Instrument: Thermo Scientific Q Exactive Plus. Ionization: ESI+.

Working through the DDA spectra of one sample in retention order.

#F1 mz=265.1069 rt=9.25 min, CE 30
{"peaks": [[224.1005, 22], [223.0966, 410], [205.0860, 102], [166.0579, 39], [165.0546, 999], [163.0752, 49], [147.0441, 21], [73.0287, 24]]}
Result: The ion is C14H17O5+. Estimated probability 0.98.

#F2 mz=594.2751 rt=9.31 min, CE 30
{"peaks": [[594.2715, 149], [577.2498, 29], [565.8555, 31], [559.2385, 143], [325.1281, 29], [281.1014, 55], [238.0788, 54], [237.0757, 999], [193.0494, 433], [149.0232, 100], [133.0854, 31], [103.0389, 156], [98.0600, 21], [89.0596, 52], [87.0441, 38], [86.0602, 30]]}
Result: Ion C26H44NO14+, likely [M+NH4]+ of C26H40O14; structure open. Class: Benzene and substituted derivatives. Estimated probability 0.96.

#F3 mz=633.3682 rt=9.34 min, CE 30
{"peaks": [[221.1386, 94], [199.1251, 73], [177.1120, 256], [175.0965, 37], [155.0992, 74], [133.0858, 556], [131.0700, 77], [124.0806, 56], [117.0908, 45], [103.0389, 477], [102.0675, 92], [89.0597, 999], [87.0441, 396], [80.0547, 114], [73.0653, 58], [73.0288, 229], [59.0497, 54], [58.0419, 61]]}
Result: Ion C28H57O15+, likely [M+H]+ of C28H56O15; structure open. Estimated probability 0.96.
Structure candidates for C28H56O15 [M+H]+, most likely first: COC(=O)CCOCCOCCOCCOCCOCCOCCOCCOCCOCCOCCOCCOCCO: 20% | other: 80%

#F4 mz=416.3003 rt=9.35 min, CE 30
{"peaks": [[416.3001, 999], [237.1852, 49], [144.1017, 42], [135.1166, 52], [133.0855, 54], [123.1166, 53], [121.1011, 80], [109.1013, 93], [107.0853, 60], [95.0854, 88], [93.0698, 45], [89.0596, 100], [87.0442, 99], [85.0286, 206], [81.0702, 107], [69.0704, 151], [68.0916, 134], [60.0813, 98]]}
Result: acylcarnitine; CAR 15:1;O2; C22H41NO6; [M+H]+.

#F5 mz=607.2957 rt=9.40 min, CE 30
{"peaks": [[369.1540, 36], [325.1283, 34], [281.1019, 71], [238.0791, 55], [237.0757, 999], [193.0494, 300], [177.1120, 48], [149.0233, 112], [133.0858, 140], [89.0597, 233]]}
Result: Ion C28H47O14+, likely [M+H]+ of C28H46O14; structure open. Class: Benzene and substituted derivatives. Estimated probability 0.94.
Structure candidates for C28H46O14 [M+H]+, most likely first: O=C(OCCOCCOCCOCCOCCO)c1ccc(C(=O)OCCOCCOCCOCCOCCO)cc1: 30% | O=C(OCCOCCOCCOCCOCCO)c1ccccc1C(=O)OCCOCCOCCOCCOCCO (in silico): 3% | other: 67%

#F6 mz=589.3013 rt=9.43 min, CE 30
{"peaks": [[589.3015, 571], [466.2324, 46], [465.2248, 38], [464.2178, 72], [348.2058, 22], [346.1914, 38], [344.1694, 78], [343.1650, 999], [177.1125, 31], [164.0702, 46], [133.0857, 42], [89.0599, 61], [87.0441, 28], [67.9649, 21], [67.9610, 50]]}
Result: Ion C33H41N4O6+, likely [M+H]+ of C33H40N4O6; structure open. Class: Tetrapyrroles and derivatives. Estimated probability 0.94.
Structure candidates for C33H40N4O6 [M+H]+, most likely first: C=CC1=C(C)C(CC2=NC(=Cc3[nH]c(CC4NC(=O)C(C)=C4CC)c(C)c3CCC(=O)O)C(CCC(=O)O)=C2C)NC1=O: 42% | other: 58%

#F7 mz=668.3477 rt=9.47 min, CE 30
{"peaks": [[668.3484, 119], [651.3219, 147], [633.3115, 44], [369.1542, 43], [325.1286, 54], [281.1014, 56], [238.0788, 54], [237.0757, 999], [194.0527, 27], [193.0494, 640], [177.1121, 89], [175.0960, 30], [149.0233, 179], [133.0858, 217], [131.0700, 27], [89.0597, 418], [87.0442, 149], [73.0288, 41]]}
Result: Ion C30H54NO15+, likely [M+NH4]+ of C30H50O15; structure open. Class: Benzene and substituted derivatives. Estimated probability 0.97.

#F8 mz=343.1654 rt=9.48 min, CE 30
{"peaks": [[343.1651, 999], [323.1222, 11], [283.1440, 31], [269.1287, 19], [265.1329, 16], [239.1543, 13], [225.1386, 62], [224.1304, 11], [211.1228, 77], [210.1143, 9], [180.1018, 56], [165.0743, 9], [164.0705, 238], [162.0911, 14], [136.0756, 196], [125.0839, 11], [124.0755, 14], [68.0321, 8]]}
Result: The ion is C19H23N2O4+. May be an in-source fragment. Estimated probability 0.91.

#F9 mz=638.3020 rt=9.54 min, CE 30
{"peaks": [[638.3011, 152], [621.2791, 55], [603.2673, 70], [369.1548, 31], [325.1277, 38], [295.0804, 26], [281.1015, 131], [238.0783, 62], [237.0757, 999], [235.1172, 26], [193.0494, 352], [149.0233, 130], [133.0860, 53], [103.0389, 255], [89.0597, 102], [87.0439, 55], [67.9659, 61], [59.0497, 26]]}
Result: Ion C28H48NO15+, likely [M+NH4]+ of C28H44O15; structure open. Class: Benzene and substituted derivatives. Estimated probability 0.96.

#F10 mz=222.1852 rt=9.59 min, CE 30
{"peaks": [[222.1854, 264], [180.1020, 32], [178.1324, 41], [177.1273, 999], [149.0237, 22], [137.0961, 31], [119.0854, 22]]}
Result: The ion is C14H24NO+. Estimated probability 0.99.

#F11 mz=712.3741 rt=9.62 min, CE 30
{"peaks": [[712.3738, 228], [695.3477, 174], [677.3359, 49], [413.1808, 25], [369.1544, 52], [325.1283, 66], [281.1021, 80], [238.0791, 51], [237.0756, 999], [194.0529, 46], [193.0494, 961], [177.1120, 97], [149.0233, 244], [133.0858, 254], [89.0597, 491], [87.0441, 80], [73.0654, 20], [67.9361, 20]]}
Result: Ion C32H58NO16+, likely [M+NH4]+ of C32H54O16; structure open. Class: Benzene and substituted derivatives. Estimated probability 0.97.
Structure candidates for C32H54O16 [M+NH4]+, most likely first: O=C(OCCOCCOCCOCCOCCOCCO)c1ccccc1C(=O)OCCOCCOCCOCCOCCOCCO (in silico): 9% | O=C(OCCOCCOCCOCCOCCOCCO)c1ccc(C(=O)OCCOCCOCCOCCOCCOCCO)cc1 (in silico): 3% | other: 88%

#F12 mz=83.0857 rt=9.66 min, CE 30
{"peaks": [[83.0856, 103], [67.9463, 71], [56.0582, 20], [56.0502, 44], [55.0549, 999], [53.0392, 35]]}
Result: The ion is C6H11+. Estimated probability 0.99.

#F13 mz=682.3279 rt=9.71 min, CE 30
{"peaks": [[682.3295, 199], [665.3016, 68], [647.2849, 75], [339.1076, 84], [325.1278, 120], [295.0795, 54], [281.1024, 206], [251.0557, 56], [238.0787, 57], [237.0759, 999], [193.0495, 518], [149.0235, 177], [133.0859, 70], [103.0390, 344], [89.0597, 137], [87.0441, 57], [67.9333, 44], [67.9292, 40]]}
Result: Ion C30H52NO16+, likely [M+NH4]+ of C30H48O16; structure open. Class: Benzene and substituted derivatives. Estimated probability 0.97.

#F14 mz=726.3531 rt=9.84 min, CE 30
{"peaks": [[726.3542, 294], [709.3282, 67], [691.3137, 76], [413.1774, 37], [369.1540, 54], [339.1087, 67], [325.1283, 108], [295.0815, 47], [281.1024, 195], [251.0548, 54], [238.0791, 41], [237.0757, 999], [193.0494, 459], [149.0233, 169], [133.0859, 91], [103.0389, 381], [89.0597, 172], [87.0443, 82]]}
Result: Ion C32H56NO17+, likely [M+NH4]+ of C32H52O17; structure open. Class: Benzene and substituted derivatives. Estimated probability 0.92.

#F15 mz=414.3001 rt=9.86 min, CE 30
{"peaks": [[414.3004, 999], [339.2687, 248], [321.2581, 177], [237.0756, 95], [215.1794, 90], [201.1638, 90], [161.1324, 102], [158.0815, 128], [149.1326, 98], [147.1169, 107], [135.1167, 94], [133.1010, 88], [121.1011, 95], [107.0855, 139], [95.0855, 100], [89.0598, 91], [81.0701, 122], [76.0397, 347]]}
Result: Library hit: Glycoursodeoxycholic acid; C26H43NO5; [M+H-2H2O]+; CC(CCC(=O)NCC(=O)O)C1CCC2C3C(O)CC4CC(O)CCC4(C)C3CCC12C. Belongs to Steroids and steroid derivatives.

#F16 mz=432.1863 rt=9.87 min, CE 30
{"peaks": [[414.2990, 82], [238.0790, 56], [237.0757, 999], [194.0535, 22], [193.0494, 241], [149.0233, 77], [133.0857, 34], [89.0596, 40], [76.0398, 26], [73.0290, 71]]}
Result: Ion C19H30NO10+, likely [M+NH4]+ of C19H26O10; structure open. Class: Benzene and substituted derivatives. Estimated probability 0.95.

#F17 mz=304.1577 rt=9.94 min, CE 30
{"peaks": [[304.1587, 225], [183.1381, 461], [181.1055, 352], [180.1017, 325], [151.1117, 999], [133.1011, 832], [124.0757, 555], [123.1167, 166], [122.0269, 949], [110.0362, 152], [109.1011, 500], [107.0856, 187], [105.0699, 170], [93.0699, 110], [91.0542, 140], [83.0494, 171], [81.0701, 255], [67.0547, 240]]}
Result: Ion C14H26NO4S+, likely [M+H]+ of C14H25NO4S; structure open. Class: Carboxylic acids and derivatives. Estimated probability 0.97.

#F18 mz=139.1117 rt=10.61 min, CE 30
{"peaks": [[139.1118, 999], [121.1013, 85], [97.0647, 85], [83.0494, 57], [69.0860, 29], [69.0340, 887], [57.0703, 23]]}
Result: The ion is C9H15O+. Estimated probability 1.00.

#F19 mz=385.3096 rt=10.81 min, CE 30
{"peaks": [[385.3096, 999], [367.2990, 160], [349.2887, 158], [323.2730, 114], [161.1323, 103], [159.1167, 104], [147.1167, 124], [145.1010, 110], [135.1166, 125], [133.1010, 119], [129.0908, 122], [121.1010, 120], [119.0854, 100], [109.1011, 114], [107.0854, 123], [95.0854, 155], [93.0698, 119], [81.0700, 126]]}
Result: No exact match. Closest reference: 24-oxocholesterol (LMST01010133), CC(C)C(=O)CCC(C)C1CCC2C3CC=C4CC(O)CCC4(C)C3CCC12C ([M+H-H2O]+ 383.3308), shifted by +1.9793 (+O -CH2). Ion formula C26H41O2+. Treat the relationship as a lead only.

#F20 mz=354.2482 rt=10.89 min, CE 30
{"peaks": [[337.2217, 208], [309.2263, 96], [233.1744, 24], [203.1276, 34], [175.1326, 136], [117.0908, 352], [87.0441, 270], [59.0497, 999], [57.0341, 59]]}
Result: Ion C16H36NO7+, likely [M+NH4]+ of C16H32O7; structure open. Estimated probability 0.99.
Structure candidates for C16H32O7 [M+NH4]+, most likely first: CC(O)COC(C)COC(C)COC(C)COC(C)COC=O (in silico): 11% | CC(COC(C)COC(C)COC(C)COC(C)CO)OC=O (in silico): 5% | other: 84%
